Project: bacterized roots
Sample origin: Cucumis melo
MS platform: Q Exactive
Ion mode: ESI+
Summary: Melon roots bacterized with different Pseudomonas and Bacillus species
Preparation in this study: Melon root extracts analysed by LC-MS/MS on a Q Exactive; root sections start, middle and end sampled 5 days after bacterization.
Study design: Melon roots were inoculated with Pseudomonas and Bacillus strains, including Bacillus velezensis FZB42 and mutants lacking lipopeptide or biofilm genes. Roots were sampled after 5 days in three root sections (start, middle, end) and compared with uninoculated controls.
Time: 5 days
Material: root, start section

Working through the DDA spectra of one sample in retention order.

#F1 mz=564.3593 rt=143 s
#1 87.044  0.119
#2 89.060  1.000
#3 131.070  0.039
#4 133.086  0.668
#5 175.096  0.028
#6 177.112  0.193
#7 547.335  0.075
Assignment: C24H50O13, seen as [M+NH4]+. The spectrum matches dodecaethylene glycol, C(COCCOCCOCCOCCOCCOCCO)OCCOCCOCCOCCOCCO (MSI level 2).
Peak formulas, by exact mass: 87.044: C4H7O2+ | 89.060: C4H9O2+ (*CCOCCO) | 131.070: C6H11O3+ | 133.086: C6H13O3+ (*CCOCCOCCO) | 175.096: C8H15O4+ | 177.112: C8H17O4+ (*CCOCCOCCOCCO) | 547.335: C24H51O13+ loss of NH3

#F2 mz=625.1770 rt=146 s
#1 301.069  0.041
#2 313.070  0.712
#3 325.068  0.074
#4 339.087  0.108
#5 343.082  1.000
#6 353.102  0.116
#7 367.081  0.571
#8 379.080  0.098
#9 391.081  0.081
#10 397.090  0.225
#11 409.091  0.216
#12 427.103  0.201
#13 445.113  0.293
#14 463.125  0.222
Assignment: Ion formula C28H33O16+; adduct and structure open. Class: Flavonoids. Confidence 1.00.
Peak formulas, by exact mass: 313.070: C17H13O6+ | 339.087: C19H15O6+ | 343.082: C18H15O7+ | 353.102: C20H17O6+ | 367.081: C20H15O7+ | 397.090: C21H17O8+ | 427.103: C22H19O9+ loss of C6H14O7 | 445.113: C22H21O10+ loss of C6H12O6 | 463.125: C22H23O11+ loss of C6H10O5

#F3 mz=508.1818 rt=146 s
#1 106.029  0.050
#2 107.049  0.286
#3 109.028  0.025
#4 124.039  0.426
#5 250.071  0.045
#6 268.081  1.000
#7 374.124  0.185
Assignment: Ion formula probably C24H30NO11+. Class: Organooxygen compounds. Confidence 0.85.
Peak formulas, by exact mass: 106.029: C6H4NO+ | 107.049: C7H7O+ | 124.039: C6H6NO2+ | 250.071: C12H12NO5+ | 268.081: C12H14NO6+ | 374.124: C19H20NO7+ loss of C5H10O4

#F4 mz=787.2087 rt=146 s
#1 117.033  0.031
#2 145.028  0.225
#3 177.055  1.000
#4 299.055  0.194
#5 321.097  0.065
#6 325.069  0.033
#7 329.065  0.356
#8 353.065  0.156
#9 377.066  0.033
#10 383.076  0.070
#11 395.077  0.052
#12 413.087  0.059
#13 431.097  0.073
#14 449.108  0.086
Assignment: COc1cc(C=CC(=O)OCC2OC(OC3C(c4c(O)cc5oc(-c6ccc(O)c(O)c6)cc(=O)c5c4O)OC(CO)C(O)C3O)C(O)C(O)C2O)ccc1O or a close isomer (C37H38O19, [M+H]+). Class: Flavonoids. Confidence 0.99.
Candidates for C37H38O19 [M+H]+, with the chance of each: COc1cc(C=CC(=O)OCC2OC(OC3C(c4c(O)cc5oc(-c6ccc(O)c(O)c6)cc(=O)c5c4O)OC(CO)C(O)C3O)C(O)C(O)C2O)ccc1O (19%) | 7-O-(6-feruoylglucosyl)isoorientin, COc1cc(C=CC(=O)OCC2OC(Oc3cc4oc(-c5ccc(O)c(O)c5)cc(=O)c4c(O)c3C3OC(CO)C(O)C(O)C3O)C(O)C(O)C2O)ccc1O (8%) | other (73%)
Peak formulas, by exact mass: 145.028: C9H5O2+ | 177.055: C10H9O3+ | 299.055: C16H11O6+ | 321.097: C16H17O7+ | 329.065: C17H13O7+ | 353.065: C19H13O7+ | 383.076: C20H15O8+ | 395.077: C21H15O8+ | 413.087: C21H17O9+ | 431.097: C21H19O10+ | 449.108: C21H21O11+

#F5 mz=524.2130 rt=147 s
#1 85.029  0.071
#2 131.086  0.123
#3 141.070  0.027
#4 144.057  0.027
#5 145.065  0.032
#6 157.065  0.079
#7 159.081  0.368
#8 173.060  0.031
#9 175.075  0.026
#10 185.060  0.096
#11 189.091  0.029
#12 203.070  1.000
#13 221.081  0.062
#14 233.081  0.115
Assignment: C25H34NO11+; most likely C25H30O11 as [M+NH4]+. No structure assigned. Confidence 0.99.
Peak formulas, by exact mass: 85.029: C4H5O2+ | 131.086: C10H11+ | 157.065: C11H9O+ | 159.081: C11H11O+ | 185.060: C12H9O2+ | 203.070: C12H11O3+ | 221.081: C12H13O4+ | 233.081: C13H13O4+

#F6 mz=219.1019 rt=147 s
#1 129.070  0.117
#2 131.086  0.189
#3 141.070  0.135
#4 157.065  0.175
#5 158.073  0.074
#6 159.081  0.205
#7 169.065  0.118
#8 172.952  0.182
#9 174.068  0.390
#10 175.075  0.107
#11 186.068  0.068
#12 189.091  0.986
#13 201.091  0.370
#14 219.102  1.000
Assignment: Ion formula C13H15O3+; adduct and structure open. Confidence 1.00.
Peak formulas, by exact mass: 129.070: C10H9+ loss of C3H6O3 | 131.086: C10H11+ loss of C3H4O3 | 141.070: C11H9+ loss of C2H6O3 | 157.065: C11H9O+ loss of C2H6O2 | 159.081: C11H11O+ loss of C2H4O2 | 169.065: C12H9O+ loss of CH6O2 | 174.068: C11H10O2+• | 175.075: C11H11O2+ loss of C2H4O | 189.091: C12H13O2+ loss of CH2O | 201.091: C13H13O2+ loss of H2O | 219.102: C13H15O3+ precursor

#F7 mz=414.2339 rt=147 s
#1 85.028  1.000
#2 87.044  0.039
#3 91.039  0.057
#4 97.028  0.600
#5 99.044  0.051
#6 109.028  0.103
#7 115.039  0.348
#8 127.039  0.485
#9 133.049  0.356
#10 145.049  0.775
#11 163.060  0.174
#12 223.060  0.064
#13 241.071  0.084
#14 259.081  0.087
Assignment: C17H36NO10+; most likely C17H32O10 as [M+NH4]+. No structure assigned. Confidence 1.00.
Candidates for C17H32O10 [M+NH4]+, with the chance of each: hexyl 6-O-pentopyranosylhexopyranoside, CCCCCCOC1OC(COC2OCC(O)C(O)C2O)C(O)C(O)C1O (42%) | 1-Hexanol arabinosylglucoside, CCCCCCOC1OC(COC2OC(CO)C(O)C2O)C(O)C(O)C1O (9%) | other (49%)
Peak formulas, by exact mass: 85.028: C4H5O2+ | 91.039: C3H7O3+ | 97.028: C5H5O2+ | 99.044: C5H7O2+ | 109.028: C6H5O2+ | 115.039: C5H7O3+ | 127.039: C6H7O3+ | 133.049: C5H9O4+ | 145.049: C6H9O4+ | 163.060: C6H11O5+ | 223.060: C11H11O5+ loss of C6H25NO5

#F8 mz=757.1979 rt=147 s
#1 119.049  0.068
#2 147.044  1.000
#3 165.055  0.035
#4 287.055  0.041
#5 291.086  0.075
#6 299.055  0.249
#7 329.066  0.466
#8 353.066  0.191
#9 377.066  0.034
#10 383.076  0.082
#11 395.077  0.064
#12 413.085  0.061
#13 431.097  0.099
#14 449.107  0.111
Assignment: Tentative: Isoorientin-2''-O-(6'''-(E)-P-coumaroyl)-glucoside (C36H36O18, [M+H]+), O=C(C=Cc1ccc(O)cc1)OCC1OC(OC2C(c3c(O)cc4oc(-c5ccc(O)c(O)c5)cc(=O)c4c3O)OC(CO)C(O)C2O)C(O)C(O)C1O, or a close isomer. Class: Flavonoids.
Peak formulas, by exact mass: 147.044: C9H7O2+ | 165.055: C9H9O3+ | 287.055: C15H11O6+ | 291.086: C15H15O6+ | 299.055: C16H11O6+ | 329.066: C17H13O7+ | 353.066: C19H13O7+ | 377.066: C21H13O7+ | 383.076: C20H15O8+ | 413.085: C21H17O9+ | 449.107: C21H21O11+

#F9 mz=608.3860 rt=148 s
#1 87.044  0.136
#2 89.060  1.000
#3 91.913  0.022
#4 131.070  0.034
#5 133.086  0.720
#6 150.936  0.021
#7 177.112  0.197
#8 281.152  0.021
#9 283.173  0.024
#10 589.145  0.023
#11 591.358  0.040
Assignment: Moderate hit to HO-PEG13-OH, OCCOCCOCCOCCOCCOCCOCCOCCOCCOCCOCCOCCOCCO; C26H54O14 as [M+NH4]+. The formula is firmer than the structure.
Peak formulas, by exact mass: 87.044: C4H7O2+ | 89.060: C4H9O2+ | 133.086: C6H13O3+ | 177.112: C8H17O4+

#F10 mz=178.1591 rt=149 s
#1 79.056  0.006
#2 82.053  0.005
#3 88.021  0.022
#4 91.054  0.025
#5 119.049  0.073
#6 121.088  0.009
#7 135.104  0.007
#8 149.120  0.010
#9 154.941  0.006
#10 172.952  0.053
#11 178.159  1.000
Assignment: No annotation.

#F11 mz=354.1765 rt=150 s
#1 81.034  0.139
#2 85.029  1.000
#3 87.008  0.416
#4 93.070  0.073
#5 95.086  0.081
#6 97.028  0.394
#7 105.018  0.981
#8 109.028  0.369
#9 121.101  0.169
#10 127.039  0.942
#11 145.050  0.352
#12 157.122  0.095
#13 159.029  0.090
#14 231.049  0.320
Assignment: C14H28NO9+; most likely C14H24O9 as [M+NH4]+. No structure assigned. Confidence 0.99.
Candidates for C14H24O9 [M+NH4]+, with the chance of each: CC(C)CCOC1OC(COC(=O)CC(=O)O)C(O)C(O)C1O (in silico) (7%) | CCCCCOC1OC(COC(=O)CC(=O)O)C(O)C(O)C1O (in silico) (5%) | other (88%)
Peak formulas, by exact mass: 81.034: C5H5O+ | 85.029: C4H5O2+ | 87.008: C3H3O3+ | 93.070: C7H9+ | 95.086: C7H11+ | 97.028: C5H5O2+ | 105.018: C3H5O4+ | 109.028: C6H5O2+ | 121.101: C9H13+ | 127.039: C6H7O3+ | 145.050: C6H9O4+ | 157.122: C9H17O2+ loss of C5H11NO7 | 159.029: C6H7O5+ loss of C8H21NO4

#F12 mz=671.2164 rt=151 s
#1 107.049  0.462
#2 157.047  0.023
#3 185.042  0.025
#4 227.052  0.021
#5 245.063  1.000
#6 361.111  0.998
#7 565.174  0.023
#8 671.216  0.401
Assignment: C28H40NaO17+; most likely C28H40O17 as [M+Na]+. No structure assigned. Confidence 0.99.
Peak formulas, by exact mass: 107.049: C7H7O+ | 245.063: C8H14NaO7+ | 361.111: C13H22NaO10+ | 671.216: C28H40NaO17+ precursor

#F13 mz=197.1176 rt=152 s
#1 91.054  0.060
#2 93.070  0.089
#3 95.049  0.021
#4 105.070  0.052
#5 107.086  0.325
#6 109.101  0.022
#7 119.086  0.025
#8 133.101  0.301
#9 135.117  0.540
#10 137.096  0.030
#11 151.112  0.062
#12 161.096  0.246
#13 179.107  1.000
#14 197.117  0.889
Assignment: Neutral formula C11H16O3 ([M+H]+); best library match Loliolide, SMILES CC1(C)CC(O)CC2(C)OC(=O)C=C12.
Peak formulas, by exact mass: 91.054: C7H7+ loss of C4H10O3 | 93.070: C7H9+ loss of C4H8O3 | 95.049: C6H7O+ loss of C5H10O2 | 105.070: C8H9+ loss of C3H8O3 | 107.086: C8H11+ loss of C3H6O3 | 109.101: C8H13+ loss of C3H4O3 | 119.086: C9H11+ loss of C2H6O3 | 133.101: C10H13+ loss of CH2O2 + H2O | 135.117: C10H15+ loss of CH2O3 | 137.096: C9H13O+ loss of C2H4O2 | 151.112: C10H15O+ loss of CH2O2 | 161.096: C11H13O+ loss of 2 H2O | 179.107: C11H15O2+ loss of H2O | 197.117: C11H17O3+ precursor

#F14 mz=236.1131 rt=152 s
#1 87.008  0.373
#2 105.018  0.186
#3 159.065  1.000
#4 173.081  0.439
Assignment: C9H18NO6+; most likely C9H14O6 as [M+NH4]+. No structure assigned. Confidence 0.99.
Candidates for C9H14O6 [M+NH4]+, with the chance of each: CCCC(OC(C)=O)OC(=O)CC(=O)O (in silico) (12%) | triacetin, CC(=O)OCC(COC(C)=O)OC(C)=O (6%) | other (82%)
Peak formulas, by exact mass: 87.008: C3H3O3+ loss of C6H15NO3 | 105.018: C3H5O4+ loss of C6H13NO2 | 159.065: C7H11O4+ loss of C2H7NO2 | 173.081: C8H13O4+ loss of CH5NO2

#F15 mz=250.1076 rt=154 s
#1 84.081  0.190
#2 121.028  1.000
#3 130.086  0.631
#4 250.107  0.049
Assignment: C13H16NO4+; most likely C13H15NO4 as [M+H]+. No structure assigned. Confidence 0.98.
Candidates for C13H15NO4 [M+H]+, with the chance of each: 1-(4-hydroxybenzoyl)piperidine-2-carboxylic acid, O=C(O)C1CCCCN1C(=O)c1ccc(O)cc1 (12%) | 1-(4-hydroxybenzoyl)-2-methylpyrrolidine-2-carboxylic acid, CC1(C(=O)O)CCCN1C(=O)c1ccc(O)cc1 (5%) | other (83%)
Peak formulas, by exact mass: 84.081: C5H10N+ loss of C8H6O4 | 121.028: C7H5O2+ loss of C6H11NO2 | 130.086: C6H12NO2+ loss of C7H4O2 | 250.107: C13H16NO4+ precursor

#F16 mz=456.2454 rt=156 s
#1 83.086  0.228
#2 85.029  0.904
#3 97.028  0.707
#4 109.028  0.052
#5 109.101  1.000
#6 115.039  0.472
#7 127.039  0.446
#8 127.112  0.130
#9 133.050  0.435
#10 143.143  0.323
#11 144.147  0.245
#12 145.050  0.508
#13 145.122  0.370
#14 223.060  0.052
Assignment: C19H38NO11+; most likely C19H34O11 as [M+NH4]+. No structure assigned. Class: Fatty Acyls. Confidence 0.97.
Peak formulas, by exact mass: 83.086: C6H11+ | 85.029: C4H5O2+ | 97.028: C5H5O2+ | 109.028: C6H5O2+ | 109.101: C8H13+ | 115.039: C5H7O3+ | 127.039: C6H7O3+ | 127.112: C8H15O+ | 133.050: C5H9O4+ | 143.143: C9H19O+ | 145.050: C6H9O4+ | 145.122: C8H17O2+ | 223.060: C11H11O5+

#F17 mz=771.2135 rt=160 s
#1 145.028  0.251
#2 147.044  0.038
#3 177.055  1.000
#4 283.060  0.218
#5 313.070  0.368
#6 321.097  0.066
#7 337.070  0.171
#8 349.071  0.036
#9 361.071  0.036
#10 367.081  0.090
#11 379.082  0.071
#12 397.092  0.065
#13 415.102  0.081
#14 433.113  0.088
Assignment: Ion formula C37H39O18+; adduct and structure open. Class: Flavonoids. Confidence 1.00.
Peak formulas, by exact mass: 145.028: C9H5O2+ | 177.055: C10H9O3+ | 283.060: C16H11O5+ | 313.070: C17H13O6+ | 321.097: C16H17O7+ | 337.070: C19H13O6+ | 367.081: C20H15O7+ | 379.082: C21H15O7+ | 397.092: C21H17O8+ | 415.102: C21H19O9+ | 433.113: C21H21O10+

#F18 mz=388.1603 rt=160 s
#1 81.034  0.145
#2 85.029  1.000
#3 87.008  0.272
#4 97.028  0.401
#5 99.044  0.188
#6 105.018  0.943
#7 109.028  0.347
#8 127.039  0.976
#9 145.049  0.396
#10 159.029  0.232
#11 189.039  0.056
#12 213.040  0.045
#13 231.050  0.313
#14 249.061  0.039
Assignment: C17H26NO9+; most likely C17H22O9 as [M+NH4]+. No structure assigned. Class: Organooxygen compounds. Confidence 0.99.
Candidates for C17H22O9 [M+NH4]+, with the chance of each: O=C(O)CC(=O)OCC1OC(OCCc2ccccc2)C(O)C(O)C1O (in silico) (15%) | other (85%)
Peak formulas, by exact mass: 81.034: C5H5O+ | 85.029: C4H5O2+ | 87.008: C3H3O3+ | 97.028: C5H5O2+ | 99.044: C5H7O2+ | 105.018: C3H5O4+ | 109.028: C6H5O2+ | 127.039: C6H7O3+ | 145.049: C6H9O4+ | 159.029: C6H7O5+ | 189.039: C7H9O6+ loss of C10H17NO3 | 213.040: C9H9O6+ loss of C8H17NO3 | 231.050: C9H11O7+ loss of C8H15NO2

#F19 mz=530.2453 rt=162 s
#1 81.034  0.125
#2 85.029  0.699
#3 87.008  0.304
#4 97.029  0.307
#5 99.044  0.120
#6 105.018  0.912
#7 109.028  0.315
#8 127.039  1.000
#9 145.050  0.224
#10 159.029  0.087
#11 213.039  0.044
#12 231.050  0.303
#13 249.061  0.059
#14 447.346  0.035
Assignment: C21H40NO14+; most likely C21H36O14 as [M+NH4]+. No structure assigned. Confidence 0.96.
Peak formulas, by exact mass: 81.034: C5H5O+ | 85.029: C4H5O2+ | 87.008: C3H3O3+ | 97.029: C5H5O2+ | 99.044: C5H7O2+ | 105.018: C3H5O4+ | 109.028: C6H5O2+ | 127.039: C6H7O3+ | 145.050: C6H9O4+ | 159.029: C6H7O5+ | 213.039: C9H9O6+ | 231.050: C9H11O7+ | 249.061: C9H13O8+

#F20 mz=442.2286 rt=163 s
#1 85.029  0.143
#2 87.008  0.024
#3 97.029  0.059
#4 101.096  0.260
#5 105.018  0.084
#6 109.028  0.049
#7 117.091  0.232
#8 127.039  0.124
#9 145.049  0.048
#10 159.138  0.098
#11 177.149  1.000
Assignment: C18H36NO11+; most likely C18H32O11 as [M+NH4]+. No structure assigned. Confidence 0.99.
Peak formulas, by exact mass: 85.029: C4H5O2+ | 97.029: C5H5O2+ | 101.096: C6H13O+ | 105.018: C3H5O4+ | 109.028: C6H5O2+ | 117.091: C6H13O2+ | 127.039: C6H7O3+ | 145.049: C6H9O4+ | 159.138: C9H19O2+ | 177.149: C9H21O3+

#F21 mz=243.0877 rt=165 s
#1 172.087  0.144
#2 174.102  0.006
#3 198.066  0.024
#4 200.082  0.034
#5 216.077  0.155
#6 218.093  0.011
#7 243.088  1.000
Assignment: Best structure, with high confidence: lumichrome, Cc1cc2nc3[nH]c(=O)[nH]c(=O)c3nc2cc1C (C12H10N4O2, [M+H]+). Class: Pteridines and derivatives. Confidence 0.95.
Candidates for C12H10N4O2 [M+H]+, with the chance of each: lumichrome, Cc1cc2nc3[nH]c(=O)[nH]c(=O)c3nc2cc1C (95%) | other (5%)
Peak formulas, by exact mass: 172.087: C10H10N3+ loss of C2HNO2 | 198.066: C11H8N3O+ loss of CH3NO | 200.082: C11H10N3O+ loss of HNCO | 216.077: C11H10N3O2+ loss of HCN | 243.088: C12H11N4O2+ precursor

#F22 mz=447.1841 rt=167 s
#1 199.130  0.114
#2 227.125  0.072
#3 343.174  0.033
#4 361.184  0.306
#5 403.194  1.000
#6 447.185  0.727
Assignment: C18H32NaO11+; most likely C18H32O11 as [M+Na]+. No structure assigned. Confidence 0.95.
Peak formulas, by exact mass: 199.130: C9H20NaO3+ | 227.125: C10H20NaO4+ | 361.184: C15H30NaO8+ loss of C3H2O3 | 403.194: C17H32NaO9+ loss of CO2 | 447.185: C18H32NaO11+ precursor

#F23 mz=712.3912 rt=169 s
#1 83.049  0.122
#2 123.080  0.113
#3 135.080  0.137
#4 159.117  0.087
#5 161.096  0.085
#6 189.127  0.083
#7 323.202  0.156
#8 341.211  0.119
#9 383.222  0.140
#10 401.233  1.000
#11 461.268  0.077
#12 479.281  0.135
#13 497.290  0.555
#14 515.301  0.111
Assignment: C36H58NO13+; most likely C36H54O13 as [M+NH4]+. No structure assigned. Class: Steroids and steroid derivatives. Confidence 0.96.
Peak formulas, by exact mass: 83.049: C5H7O+ | 123.080: C8H11O+ | 135.080: C9H11O+ | 159.117: C12H15+ | 161.096: C11H13O+ | 189.127: C13H17O+ | 323.202: C22H27O2+ | 341.211: C22H29O3+ | 383.222: C24H31O4+ | 401.233: C24H33O5+ | 515.301: C30H43O7+ loss of C6H15NO6

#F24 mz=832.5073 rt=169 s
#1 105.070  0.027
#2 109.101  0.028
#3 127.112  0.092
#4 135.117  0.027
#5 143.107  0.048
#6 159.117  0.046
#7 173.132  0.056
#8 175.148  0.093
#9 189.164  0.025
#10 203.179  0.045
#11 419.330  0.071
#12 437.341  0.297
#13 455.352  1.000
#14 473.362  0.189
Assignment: C42H74NO15+; most likely C42H70O15 as [M+NH4]+. No structure assigned. Class: Steroids and steroid derivatives. Confidence 0.95.
Peak formulas, by exact mass: 127.112: C8H15O+ | 143.107: C8H15O2+ | 159.117: C12H15+ | 173.132: C13H17+ | 175.148: C13H19+ | 203.179: C15H23+ | 419.330: C30H43O+ | 437.341: C30H45O2+ | 455.352: C30H47O3+ | 473.362: C30H49O4+

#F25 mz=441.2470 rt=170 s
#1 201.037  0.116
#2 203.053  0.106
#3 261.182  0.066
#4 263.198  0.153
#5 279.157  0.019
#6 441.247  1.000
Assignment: C21H38NaO8+; most likely C21H38O8 as [M+Na]+. No structure assigned. Confidence 0.99.
Peak formulas, by exact mass: 201.037: C6H10NaO6+ | 203.053: C6H12NaO6+ | 261.182: C15H26NaO2+ loss of C6H12O6 | 263.198: C15H28NaO2+ loss of C6H10O6 | 279.157: C14H24NaO4+ loss of C7H14O4 | 441.247: C21H38NaO8+ precursor

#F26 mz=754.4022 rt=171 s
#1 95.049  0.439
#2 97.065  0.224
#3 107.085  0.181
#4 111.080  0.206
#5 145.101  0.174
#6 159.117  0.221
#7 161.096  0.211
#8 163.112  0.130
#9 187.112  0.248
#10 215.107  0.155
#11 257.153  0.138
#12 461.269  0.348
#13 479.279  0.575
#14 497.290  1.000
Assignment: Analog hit: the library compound | CC(=O)OC(C)(C)C=CC(=O)C(C)(O)C1C(O)CC2(C)C3CC=C4C(C=C(OC5OC(CO)C(O)C(O)C5O)C(=O)C4(C)C)C3(C)C(=O)CC12C | [M+NH4]+ | delta +18.0106 | +H2O. Ion formula C38H60NO14+. The formula is firmer than the structure.
Peak formulas, by exact mass: 95.049: C6H7O+ | 97.065: C6H9O+ | 107.085: C8H11+ | 111.080: C7H11O+ | 145.101: C11H13+ | 159.117: C12H15+ | 161.096: C11H13O+ | 163.112: C11H15O+ | 187.112: C13H15O+ | 497.290: C30H41O6+

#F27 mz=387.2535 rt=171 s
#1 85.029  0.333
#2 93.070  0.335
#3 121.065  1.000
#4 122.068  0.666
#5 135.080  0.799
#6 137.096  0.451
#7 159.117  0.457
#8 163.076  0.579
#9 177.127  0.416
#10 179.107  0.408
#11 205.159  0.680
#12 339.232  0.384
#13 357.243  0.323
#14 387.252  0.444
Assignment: Ion formula C24H35O4+; adduct and structure open. Confidence 0.99.
Peak formulas, by exact mass: 85.029: C4H5O2+ | 93.070: C7H9+ | 121.065: C8H9O+ | 135.080: C9H11O+ | 137.096: C9H13O+ | 159.117: C12H15+ | 163.076: C10H11O2+ | 177.127: C12H17O+ | 179.107: C11H15O2+ | 205.159: C14H21O+ loss of C10H14O3 | 339.232: C23H31O2+ loss of CH4O2 | 357.243: C23H33O3+ loss of CH2O | 387.252: C24H35O4+ precursor

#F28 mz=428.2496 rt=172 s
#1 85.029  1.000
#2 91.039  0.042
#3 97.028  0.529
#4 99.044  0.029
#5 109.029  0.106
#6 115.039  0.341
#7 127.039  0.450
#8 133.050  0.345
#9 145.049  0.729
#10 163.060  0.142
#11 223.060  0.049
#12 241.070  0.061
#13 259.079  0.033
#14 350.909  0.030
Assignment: C18H38NO10+; most likely C18H34O10 as [M+NH4]+. No structure assigned. Class: Fatty Acyls. Confidence 1.00.
Peak formulas, by exact mass: 85.029: C4H5O2+ | 91.039: C3H7O3+ | 97.028: C5H5O2+ | 109.029: C6H5O2+ | 115.039: C5H7O3+ | 127.039: C6H7O3+ | 133.050: C5H9O4+ | 145.049: C6H9O4+ | 163.060: C6H11O5+ | 223.060: C11H11O5+

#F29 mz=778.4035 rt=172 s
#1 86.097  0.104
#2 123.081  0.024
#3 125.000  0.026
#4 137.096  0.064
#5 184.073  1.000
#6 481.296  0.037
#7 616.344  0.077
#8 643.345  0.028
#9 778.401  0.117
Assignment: Unknown.

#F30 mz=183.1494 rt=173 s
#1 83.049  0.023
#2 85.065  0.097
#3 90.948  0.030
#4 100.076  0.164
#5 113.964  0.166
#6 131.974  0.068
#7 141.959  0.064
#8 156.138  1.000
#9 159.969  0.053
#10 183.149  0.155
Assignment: C10H19N2O+; most likely C10H18N2O as [M+H]+. No structure assigned. Confidence 0.94.
Peak formulas, by exact mass: 85.065: C5H9O+ loss of C5H10N2 | 100.076: C5H10NO+ loss of C5H9N | 156.138: C9H18NO+ loss of HCN | 183.149: C10H19N2O+ precursor

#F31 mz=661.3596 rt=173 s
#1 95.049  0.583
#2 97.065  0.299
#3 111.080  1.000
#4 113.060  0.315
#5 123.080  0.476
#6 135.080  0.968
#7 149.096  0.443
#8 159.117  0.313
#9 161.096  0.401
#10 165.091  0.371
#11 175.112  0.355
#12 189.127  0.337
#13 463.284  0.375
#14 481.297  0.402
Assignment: Ion formula C36H53O11+; adduct and structure open. Confidence 0.99.
Peak formulas, by exact mass: 95.049: C6H7O+ | 97.065: C6H9O+ | 111.080: C7H11O+ | 113.060: C6H9O2+ | 123.080: C8H11O+ | 135.080: C9H11O+ | 149.096: C10H13O+ | 159.117: C12H15+ | 161.096: C11H13O+ | 165.091: C10H13O2+ | 175.112: C12H15O+ | 189.127: C13H17O+ | 463.284: C30H39O4+ loss of C6H14O7 | 481.297: C30H41O5+ loss of C6H12O6

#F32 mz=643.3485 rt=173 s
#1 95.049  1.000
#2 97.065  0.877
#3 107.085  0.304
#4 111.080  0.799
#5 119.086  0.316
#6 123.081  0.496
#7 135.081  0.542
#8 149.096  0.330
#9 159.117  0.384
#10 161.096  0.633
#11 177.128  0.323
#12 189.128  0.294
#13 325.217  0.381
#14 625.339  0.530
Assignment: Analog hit: 3-Epi-Isocucurbitacin D | CC(C)(O)C=CC(=O)C(C)(O)C1C(O)CC2(C)C3CC=C4C(CC(=O)C(O)C4(C)C)C3(C)C(=O)CC12C | [M+H-2H2O]+ | delta +162.0528 | +C6H10O5. Ion formula C36H51O10+. The formula is firmer than the structure.
Peak formulas, by exact mass: 95.049: C6H7O+ | 97.065: C6H9O+ | 107.085: C8H11+ | 111.080: C7H11O+ | 119.086: C9H11+ | 123.081: C8H11O+ | 135.081: C9H11O+ | 149.096: C10H13O+ | 159.117: C12H15+ | 161.096: C11H13O+ | 177.128: C12H17O+ | 189.128: C13H17O+ | 625.339: C36H49O9+ loss of H2O

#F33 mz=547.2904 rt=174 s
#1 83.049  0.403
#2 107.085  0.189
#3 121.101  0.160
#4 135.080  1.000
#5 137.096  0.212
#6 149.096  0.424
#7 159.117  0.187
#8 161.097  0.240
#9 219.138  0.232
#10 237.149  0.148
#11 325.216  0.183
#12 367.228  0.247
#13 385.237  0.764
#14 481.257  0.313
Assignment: Ion formula C30H43O9+; adduct and structure open. Class: Steroids and steroid derivatives. Confidence 0.97.
Peak formulas, by exact mass: 83.049: C5H7O+ | 107.085: C8H11+ | 121.101: C9H13+ | 135.080: C9H11O+ | 137.096: C9H13O+ | 149.096: C10H13O+ | 159.117: C12H15+ | 161.097: C11H13O+ | 219.138: C14H19O2+ | 237.149: C14H21O3+ | 325.216: C22H29O2+ | 367.228: C24H31O3+ loss of C6H12O6 | 385.237: C24H33O4+ loss of C6H10O5 | 481.257: C29H37O6+ loss of CH6O3
